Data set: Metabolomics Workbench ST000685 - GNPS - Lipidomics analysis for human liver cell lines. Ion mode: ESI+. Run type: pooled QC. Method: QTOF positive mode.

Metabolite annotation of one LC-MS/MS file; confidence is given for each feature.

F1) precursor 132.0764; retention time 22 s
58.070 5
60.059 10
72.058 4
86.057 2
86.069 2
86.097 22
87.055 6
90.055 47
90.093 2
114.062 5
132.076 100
Creatine, CN(CC(=O)O)C(=N)N; C4H9N3O2, [M+H]+. No standard was run. Confidence 0.91.
Peak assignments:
87.055 C3H7N2O+ (loss of CH3NO)
90.055 C3H8NO2+ (loss of CH2N2)
132.076 C4H10N3O2+ precursor
Chance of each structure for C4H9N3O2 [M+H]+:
Creatine, CN(CC(=O)O)C(=N)N, p=0.91
not listed, p=0.09

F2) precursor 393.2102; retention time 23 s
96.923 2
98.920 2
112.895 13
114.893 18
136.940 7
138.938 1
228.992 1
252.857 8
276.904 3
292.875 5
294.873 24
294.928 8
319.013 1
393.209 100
Unknown.

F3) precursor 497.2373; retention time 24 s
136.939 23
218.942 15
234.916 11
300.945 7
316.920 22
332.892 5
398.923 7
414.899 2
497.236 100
No annotation.

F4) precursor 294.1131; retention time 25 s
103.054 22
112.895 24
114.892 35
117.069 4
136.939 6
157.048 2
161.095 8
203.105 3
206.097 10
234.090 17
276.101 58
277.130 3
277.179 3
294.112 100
oxaprozin, O=C(O)CCc1nc(-c2ccccc2)c(-c2ccccc2)o1; C18H15NO3, [M+H]+. No standard was run. Likely class: Azoles. Confidence 0.95.
Peak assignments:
103.054 C8H7+ (loss of C10H9NO3)
117.069 C9H9+ (loss of C9H7NO3)
206.097 C15H12N+ (loss of C3H4O3)
234.090 C16H12NO+ from *Cc1nc(-c2ccccc2)c(-c2ccccc2)o1
276.101 C18H14NO2+ (loss of H2O)
294.112 C18H16NO3+ precursor
Chance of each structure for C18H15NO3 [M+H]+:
oxaprozin, O=C(O)CCc1nc(-c2ccccc2)c(-c2ccccc2)o1, p=0.95
not listed, p=0.05

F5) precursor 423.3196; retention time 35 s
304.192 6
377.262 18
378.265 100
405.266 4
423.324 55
No annotation.

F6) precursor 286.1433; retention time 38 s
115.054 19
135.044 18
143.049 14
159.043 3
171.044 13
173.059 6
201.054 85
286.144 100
[M+H]+, C17H19NO3, O=C(C=CC=Cc1ccc2c(c1)OCO2)N1CCCCC1, Piperine [level 2].
Peak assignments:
115.054 C9H7+ (loss of C8H13NO3)
135.044 C8H7O2+ (loss of C9H13NO)
143.049 C10H7O+ (loss of C7H13NO2)
159.043 C10H7O2+ (loss of C7H13NO)
171.044 C11H7O2+ (loss of C6H13NO)
173.059 C11H9O2+ from *C=CC=Cc1ccc2c(c1)OCO2
201.054 C12H9O3+ from *C(=O)C=CC=Cc1ccc2c(c1)OCO2
286.144 C17H20NO3+ precursor

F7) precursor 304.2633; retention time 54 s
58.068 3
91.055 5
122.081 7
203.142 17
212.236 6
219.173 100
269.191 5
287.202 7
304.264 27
Ion formula C20H34NO+; adduct and structure open. Confidence 0.99.
Peak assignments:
91.055 C7H7+
203.142 C14H19O+ (loss of C6H15N)
212.236 C14H30N+ (loss of C6H4O)
219.173 C15H23O+ (loss of C5H11N)
304.264 C20H34NO+ precursor

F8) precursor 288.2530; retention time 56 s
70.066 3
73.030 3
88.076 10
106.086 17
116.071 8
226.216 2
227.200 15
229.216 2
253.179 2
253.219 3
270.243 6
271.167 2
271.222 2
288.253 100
Ion formula C16H34NO3+; adduct and structure open. Likely class: Fatty Acyls. Confidence 1.00.
Peak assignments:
88.076 C4H10NO+
106.086 C4H12NO2+ (loss of C12H22O)
116.071 C5H10NO2+ (loss of C11H24O)
226.216 C14H28NO+ (loss of C2H6O2)
227.200 C14H27O2+ (loss of C2H7NO)
229.216 C14H29O2+ (loss of C2H5NO)
270.243 C16H32NO2+ (loss of H2O)
288.253 C16H34NO3+ precursor

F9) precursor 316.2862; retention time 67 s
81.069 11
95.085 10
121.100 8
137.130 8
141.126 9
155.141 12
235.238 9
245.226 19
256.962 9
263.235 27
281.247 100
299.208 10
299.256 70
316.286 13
C18H38NO3+; most likely C18H34O3 as [M+NH4]+. No structure assigned. Likely class: Fatty Acyls. Confidence 0.96.
Peak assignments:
81.069 C6H9+
95.085 C7H11+
121.100 C9H13+ (loss of C9H25NO3)
141.126 C9H17O+ (loss of C9H21NO2)
245.226 C18H29+ (loss of H9NO3)
263.235 C18H31O+ (loss of 2 H2O + NH3)
281.247 C18H33O2+ (loss of H2O + NH3)
299.256 C18H35O3+ (loss of NH3)
316.286 C18H38NO3+ precursor
Chance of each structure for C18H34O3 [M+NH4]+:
10-Oxooctadecanoic acid, CCCCCCCCC(=O)CCCCCCCCC(=O)O, p=0.19
FA 18:1+1O, CCCCCCCCC1OC1CCCCCCCC(=O)O, p=0.13
9-Oxooctadecanoic acid, CCCCCCCCCC(=O)CCCCCCCC(=O)O, p=0.10
8-oxo-octadecanoic acid, CCCCCCCCCCC(=O)CCCCCCC(=O)O, p=0.03
12-Oxooctadecanoic acid, CCCCCCC(=O)CCCCCCCCCCC(=O)O, p=0.03
not listed, p=0.52

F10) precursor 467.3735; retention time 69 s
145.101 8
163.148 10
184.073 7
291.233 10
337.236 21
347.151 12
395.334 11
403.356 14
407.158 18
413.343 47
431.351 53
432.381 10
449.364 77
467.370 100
C28H51O5+; most likely C28H50O5 as [M+H]+. No structure assigned. Confidence 0.71.
Peak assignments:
145.101 C11H13+
163.148 C12H19+
291.233 C19H31O2+ (loss of C9H20O3)
337.236 C20H33O4+ (loss of C8H18O)
403.356 C27H47O2+ (loss of CH2O2 + H2O)
413.343 C28H45O2+ (loss of 3 H2O)
431.351 C28H47O3+ (loss of 2 H2O)
449.364 C28H49O4+ (loss of H2O)
467.370 C28H51O5+ precursor
Chance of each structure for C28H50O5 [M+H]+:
CC(C)C(C)CCC(C)C1CC(O)C2C3C(O)C(O)C4(O)CC(O)CCC4(C)C3CCC12C, p=0.07
CC(CCC(C)C(C)(O)CO)C1CCC2C3CC(O)C4(O)CC(O)CCC4(C)C3CCC12C, p=0.04
not listed, p=0.89

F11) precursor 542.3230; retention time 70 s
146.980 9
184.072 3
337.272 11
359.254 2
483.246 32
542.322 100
C26H50NNaO7P+; most likely C26H50NO7P as [M+Na]+. No structure assigned. Likely class: Glycerophospholipids. Confidence 0.96.
Peak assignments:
359.254 C21H36NaO3+ (loss of C5H14NO4P)
483.246 C23H41NaO7P+ (loss of C3H9N)
542.322 C26H50NNaO7P+ precursor

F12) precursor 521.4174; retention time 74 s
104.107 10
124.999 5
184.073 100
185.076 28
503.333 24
Unassigned.
